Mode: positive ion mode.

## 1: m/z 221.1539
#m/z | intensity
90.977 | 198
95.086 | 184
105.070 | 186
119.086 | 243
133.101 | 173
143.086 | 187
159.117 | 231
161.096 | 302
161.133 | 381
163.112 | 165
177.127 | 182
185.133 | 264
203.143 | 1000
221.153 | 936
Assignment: The ion is C14H21O2+. (p = 0.99). RT 8.7 min.
Peak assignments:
95.086 = C7H11+ (C7H10O2 lost)
105.070 = C8H9+ (C6H12O2 lost)
119.086 = C9H11+ (C5H10O2 lost)
133.101 = C10H13+ (C4H8O2 lost)
143.086 = C11H11+ (C3H10O2 lost)
159.117 = C12H15+ (C2H6O2 lost)
161.096 = C11H13O+ (C3H8O lost)
161.133 = C12H17+ (C2H4O2 lost)
163.112 = C11H15O+ (C3H6O lost)
177.127 = C12H17O+ (C2H4O lost)
185.133 = C14H17+ (2 H2O lost)
203.143 = C14H19O+ (H2O lost)
221.153 = precursor

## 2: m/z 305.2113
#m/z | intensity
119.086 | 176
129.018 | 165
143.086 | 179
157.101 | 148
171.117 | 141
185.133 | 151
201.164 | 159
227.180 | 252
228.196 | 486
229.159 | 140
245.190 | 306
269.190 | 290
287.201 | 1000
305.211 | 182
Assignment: The ion is C19H29O3+. (p = 1.00). RT 8.7 min.
Peak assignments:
119.086 = C9H11+ (C10H18O3 lost)
143.086 = C11H11+ (C8H18O3 lost)
157.101 = C12H13+ (C7H16O3 lost)
171.117 = C13H15+ (C6H14O3 lost)
185.133 = C14H17+ (C5H12O3 lost)
201.164 = C15H21+ (C4H8O3 lost)
227.180 = C17H23+ (C2H6O3 lost)
229.159 = C16H21O+ (C3H8O2 lost)
245.190 = C17H25O+ (C2H4O2 lost)
269.190 = C19H25O+ (2 H2O lost)
287.201 = C19H27O2+ (H2O lost)
305.211 = precursor

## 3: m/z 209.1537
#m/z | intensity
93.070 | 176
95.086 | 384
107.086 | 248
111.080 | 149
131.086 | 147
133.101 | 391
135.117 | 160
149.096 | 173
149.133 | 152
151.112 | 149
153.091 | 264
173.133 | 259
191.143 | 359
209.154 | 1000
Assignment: The ion is C13H21O2+. (p = 1.00). RT 8.7 min.
Peak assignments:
93.070 = C7H9+ (C6H12O2 lost)
95.086 = C7H11+ (C6H10O2 lost)
107.086 = C8H11+ (C5H10O2 lost)
111.080 = C7H11O+ (C6H10O lost)
131.086 = C10H11+ (C3H10O2 lost)
133.101 = C10H13+ (C3H8O2 lost)
135.117 = C10H15+ (C3H6O2 lost)
149.096 = C10H13O+ (C3H8O lost)
149.133 = C11H17+ (C2H4O2 lost)
151.112 = C10H15O+ (C3H6O lost)
153.091 = C9H13O2+ (C4H8 lost)
173.133 = C13H17+ (2 H2O lost)
191.143 = C13H19O+ (H2O lost)
209.154 = precursor

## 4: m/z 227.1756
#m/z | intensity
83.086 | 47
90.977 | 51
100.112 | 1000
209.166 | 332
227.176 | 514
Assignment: The ion is C12H23N2O2+. (p = 1.00). RT 8.7 min.
Peak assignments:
83.086 = C6H11+ (C6H12N2O2 lost)
100.112 = C6H14N+ (C6H9NO2 lost)
209.166 = C12H21N2O+ (H2O lost)
227.176 = precursor

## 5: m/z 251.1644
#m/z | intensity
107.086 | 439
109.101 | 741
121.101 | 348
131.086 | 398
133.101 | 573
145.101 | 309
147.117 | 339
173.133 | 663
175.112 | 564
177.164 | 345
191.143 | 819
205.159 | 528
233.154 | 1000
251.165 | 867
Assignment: The ion is C15H23O3+. (p = 1.00). RT 8.7 min.
Peak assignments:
107.086 = C8H11+ (C7H12O3 lost)
109.101 = C8H13+ (C7H10O3 lost)
121.101 = C9H13+ (C6H10O3 lost)
131.086 = C10H11+ (C5H12O3 lost)
133.101 = C10H13+ (C5H10O3 lost)
145.101 = C11H13+ (C4H10O3 lost)
147.117 = C11H15+ (C4H8O3 lost)
173.133 = C13H17+ (C2H6O3 lost)
175.112 = C12H15O+ (C3H8O2 lost)
177.164 = C13H21+ (C2H2O3 lost)
191.143 = C13H19O+ (C2H4O2 lost)
205.159 = C14H21O+ (CH2O2 lost)
233.154 = C15H21O2+ (H2O lost)
251.165 = precursor

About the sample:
Source given for the study: environmental samples
MS platform: Q Exactive
Study design: Environmental dissolved organic matter (DOM) samples were collected from coral reefs in Mo'orea, Polynesia in 2021, apparently in a diel sampling design.
Sample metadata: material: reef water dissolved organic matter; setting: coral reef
Study: Moorea2021 Diel PearlJam Recharge
Tags: Coral reefs, DOM
MassIVE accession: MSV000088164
